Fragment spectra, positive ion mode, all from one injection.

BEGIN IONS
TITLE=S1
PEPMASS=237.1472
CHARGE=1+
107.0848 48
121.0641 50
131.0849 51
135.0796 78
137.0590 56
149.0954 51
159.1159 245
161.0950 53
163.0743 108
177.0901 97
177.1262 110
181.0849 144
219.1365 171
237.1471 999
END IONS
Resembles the [M+H]+ spectrum of Zerumbone epoxide (CC1=CCCC2(C)OC2CC(C)(C)C=CC1=O, m/z 235.1693); the precursor differs by +O -CH2. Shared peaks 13, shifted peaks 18. Formula C14H20O3, [M+H]+. Treat the relationship as a lead only. It comes off at 5.7 min.
Peaks:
m/z 107.0848 C8H11+ (C6H10O3 lost)
m/z 121.0641 C8H9O+ (C6H12O2 lost)
m/z 131.0849 C10H11+ (C4H10O3 lost)
m/z 135.0796 C9H11O+ (C5H10O2 lost)
m/z 137.0590 C8H9O2+ (C6H12O lost)
m/z 149.0954 C10H13O+ (C4H8O2 lost)
m/z 159.1159 C12H15+ (C2H6O3 lost)
m/z 161.0950 C11H13O+ (C3H8O2 lost)
m/z 163.0743 C10H11O2+ (C4H10O lost)
m/z 177.0901 C11H13O2+ (C3H8O lost)
m/z 177.1262 C12H17O+ (C2H4O2 lost)
m/z 181.0849 C10H13O3+ (C4H8 lost)
m/z 219.1365 C14H19O2+ (H2O lost)
m/z 237.1471 C14H21O3+ precursor

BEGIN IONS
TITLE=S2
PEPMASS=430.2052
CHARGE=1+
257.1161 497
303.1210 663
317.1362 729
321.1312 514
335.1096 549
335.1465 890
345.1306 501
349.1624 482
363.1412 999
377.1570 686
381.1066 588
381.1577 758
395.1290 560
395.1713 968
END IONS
C20H32NO9+; most likely C20H28O9 as [M+NH4]+. No structure assigned. It comes off at 6.0 min.
Peaks:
m/z 303.1210 C17H19O5+ (C3H13NO4 lost)
m/z 317.1362 C18H21O5+ (C2H11NO4 lost)
m/z 321.1312 C17H21O6+ (C3H11NO3 lost)
m/z 335.1096 C17H19O7+ (C3H13NO2 lost)
m/z 335.1465 C18H23O6+ (C2H9NO3 lost)
m/z 345.1306 C19H21O6+ (CH11NO3 lost)
m/z 349.1624 C19H25O6+ (CH7NO3 lost)
m/z 363.1412 C19H23O7+ (CH9NO2 lost)
m/z 377.1570 C20H25O7+ (2 H2O + NH3 lost)

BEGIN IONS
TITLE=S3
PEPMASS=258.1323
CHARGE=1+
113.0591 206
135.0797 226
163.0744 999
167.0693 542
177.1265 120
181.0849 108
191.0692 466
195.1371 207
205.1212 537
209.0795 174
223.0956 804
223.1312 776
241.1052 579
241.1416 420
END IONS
C12H20NO5+; most likely C12H16O5 as [M+NH4]+. No structure assigned. It comes off at 5.7 min.
Peaks:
m/z 113.0591 C6H9O2+ (C6H11NO3 lost)
m/z 135.0797 C9H11O+ (C3H9NO4 lost)
m/z 163.0744 C10H11O2+ (C2H9NO3 lost)
m/z 167.0693 C9H11O3+ (C3H9NO2 lost)
m/z 181.0849 C10H13O3+ (C2H7NO2 lost)
m/z 191.0692 C11H11O3+ (CH9NO2 lost)
m/z 209.0795 C11H13O4+ (CH7NO lost)
m/z 223.0956 C12H15O4+ (H2O + NH3 lost)
m/z 241.1052 C12H17O5+ (NH3 lost)

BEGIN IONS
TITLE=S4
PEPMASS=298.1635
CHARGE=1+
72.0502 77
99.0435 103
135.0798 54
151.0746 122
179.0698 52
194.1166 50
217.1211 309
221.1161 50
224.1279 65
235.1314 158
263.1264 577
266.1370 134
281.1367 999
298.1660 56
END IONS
Ion formula C15H24NO5+; adduct and structure open. It comes off at 5.9 min.
Peaks:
m/z 99.0435 C5H7O2+ (C10H17NO3 lost)
m/z 135.0798 C9H11O+ (C6H13NO4 lost)
m/z 151.0746 C9H11O2+ (C6H13NO3 lost)
m/z 179.0698 C10H11O3+ (C5H13NO2 lost)
m/z 194.1166 C11H16NO2+ (C4H8O3 lost)
m/z 217.1211 C14H17O2+ (CH7NO3 lost)
m/z 221.1161 C13H17O3+ (C2H7NO2 lost)
m/z 235.1314 C14H19O3+ (CH5NO2 lost)
m/z 263.1264 C15H19O4+ (H2O + NH3 lost)
m/z 266.1370 C14H20NO4+ (CH4O lost)
m/z 281.1367 C15H21O5+ (NH3 lost)
m/z 298.1660 C15H24NO5+ precursor

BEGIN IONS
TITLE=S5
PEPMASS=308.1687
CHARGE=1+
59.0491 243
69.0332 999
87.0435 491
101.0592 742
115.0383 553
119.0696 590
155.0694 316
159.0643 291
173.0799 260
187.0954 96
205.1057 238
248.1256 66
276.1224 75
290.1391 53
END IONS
C13H26NO7+; most likely C13H22O7 as [M+NH4]+. No structure assigned. It comes off at 5.8 min.
Peaks:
m/z 59.0491 C3H7O+
m/z 69.0332 C4H5O+
m/z 87.0435 C4H7O2+
m/z 101.0592 C5H9O2+
m/z 115.0383 C5H7O3+ (C8H19NO4 lost)
m/z 119.0696 C5H11O3+ (C8H15NO4 lost)
m/z 155.0694 C8H11O3+ (C5H15NO4 lost)
m/z 159.0643 C7H11O4+ (C6H15NO3 lost)
m/z 173.0799 C8H13O4+ (C5H13NO3 lost)
m/z 187.0954 C9H15O4+ (C4H11NO3 lost)
m/z 205.1057 C9H17O5+ (C4H9NO2 lost)
Ranked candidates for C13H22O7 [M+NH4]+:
COC(=O)CC(C)OC(=O)CC(C)OC(=O)CC(C)O: 46%
not listed: 54%

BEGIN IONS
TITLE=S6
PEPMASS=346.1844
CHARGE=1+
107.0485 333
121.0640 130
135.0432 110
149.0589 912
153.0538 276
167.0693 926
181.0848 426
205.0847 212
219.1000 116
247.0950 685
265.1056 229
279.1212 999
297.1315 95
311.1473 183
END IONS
C16H28NO7+; most likely C16H24O7 as [M+NH4]+. No structure assigned. It comes off at 5.8 min.
Peaks:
m/z 107.0485 C7H7O+
m/z 121.0640 C8H9O+
m/z 135.0432 C8H7O2+
m/z 149.0589 C9H9O2+ (C7H19NO5 lost)
m/z 153.0538 C8H9O3+ (C8H19NO4 lost)
m/z 167.0693 C9H11O3+ (C7H17NO4 lost)
m/z 181.0848 C10H13O3+ (C6H15NO4 lost)
m/z 219.1000 C13H15O3+ (C3H13NO4 lost)
m/z 247.0950 C14H15O4+ (C2H13NO3 lost)
m/z 265.1056 C14H17O5+ (C2H11NO2 lost)
m/z 279.1212 C15H19O5+ (CH9NO2 lost)
m/z 297.1315 C15H21O6+ (CH7NO lost)
m/z 311.1473 C16H23O6+ (H2O + NH3 lost)

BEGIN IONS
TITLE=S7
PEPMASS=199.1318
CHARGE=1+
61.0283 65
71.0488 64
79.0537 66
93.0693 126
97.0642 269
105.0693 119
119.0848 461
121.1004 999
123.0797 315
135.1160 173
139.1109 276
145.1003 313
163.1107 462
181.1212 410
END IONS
Level 3: related to the [M+H-H2O]+ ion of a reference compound, CC(C)(O)C1CC=C(CCO)C(O)C1, with +O (+15.9949 Da). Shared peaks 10, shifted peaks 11. Ion formula C11H19O3+. Treat the relationship as a lead only. It comes off at 5.6 min.
Peaks:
m/z 61.0283 C2H5O2+ (C9H14O lost)
m/z 71.0488 C4H7O+ (C7H12O2 lost)
m/z 79.0537 C6H7+ (C5H12O3 lost)
m/z 93.0693 C7H9+ (C4H10O3 lost)
m/z 97.0642 C6H9O+ (C5H10O2 lost)
m/z 105.0693 C8H9+ (C3H10O3 lost)
m/z 119.0848 C9H11+ (C2H8O3 lost)
m/z 121.1004 C9H13+ (C2H6O3 lost)
m/z 123.0797 C8H11O+ (C3H8O2 lost)
m/z 135.1160 C10H15+ (CH2O2 + H2O lost)
m/z 139.1109 C9H15O+ (C2H4O2 lost)
m/z 163.1107 C11H15O+ (2 H2O lost)
m/z 181.1212 C11H17O2+ (H2O lost)

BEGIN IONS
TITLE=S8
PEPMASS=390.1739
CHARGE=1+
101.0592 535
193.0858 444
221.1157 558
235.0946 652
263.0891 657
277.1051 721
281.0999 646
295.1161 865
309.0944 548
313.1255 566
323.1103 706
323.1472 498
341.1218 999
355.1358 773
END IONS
Ion formula C17H28NO9+; adduct and structure open. It comes off at 5.8 min.
Peaks:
m/z 101.0592 C5H9O2+
m/z 193.0858 C11H13O3+ (C6H15NO6 lost)
m/z 221.1157 C13H17O3+ (C4H11NO6 lost)
m/z 263.0891 C14H15O5+ (C3H13NO4 lost)
m/z 277.1051 C15H17O5+ (C2H11NO4 lost)
m/z 281.0999 C14H17O6+ (C3H11NO3 lost)
m/z 295.1161 C15H19O6+ (C2H9NO3 lost)
m/z 309.0944 C15H17O7+ (C2H11NO2 lost)
m/z 313.1255 C15H21O7+ (C2H7NO2 lost)
m/z 323.1103 C16H19O7+ (CH9NO2 lost)
m/z 341.1218 C16H21O8+ (CH7NO lost)
m/z 355.1358 C17H23O8+ (H2O + NH3 lost)

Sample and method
Source given for the study: environmental samples
Study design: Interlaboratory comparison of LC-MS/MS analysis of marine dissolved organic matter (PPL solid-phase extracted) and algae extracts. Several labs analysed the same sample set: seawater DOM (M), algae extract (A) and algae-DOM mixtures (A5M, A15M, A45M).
This injection: material: algae extract 15% in marine DOM; method: laboratory 30; extract: PPL solid-phase extraction
Study: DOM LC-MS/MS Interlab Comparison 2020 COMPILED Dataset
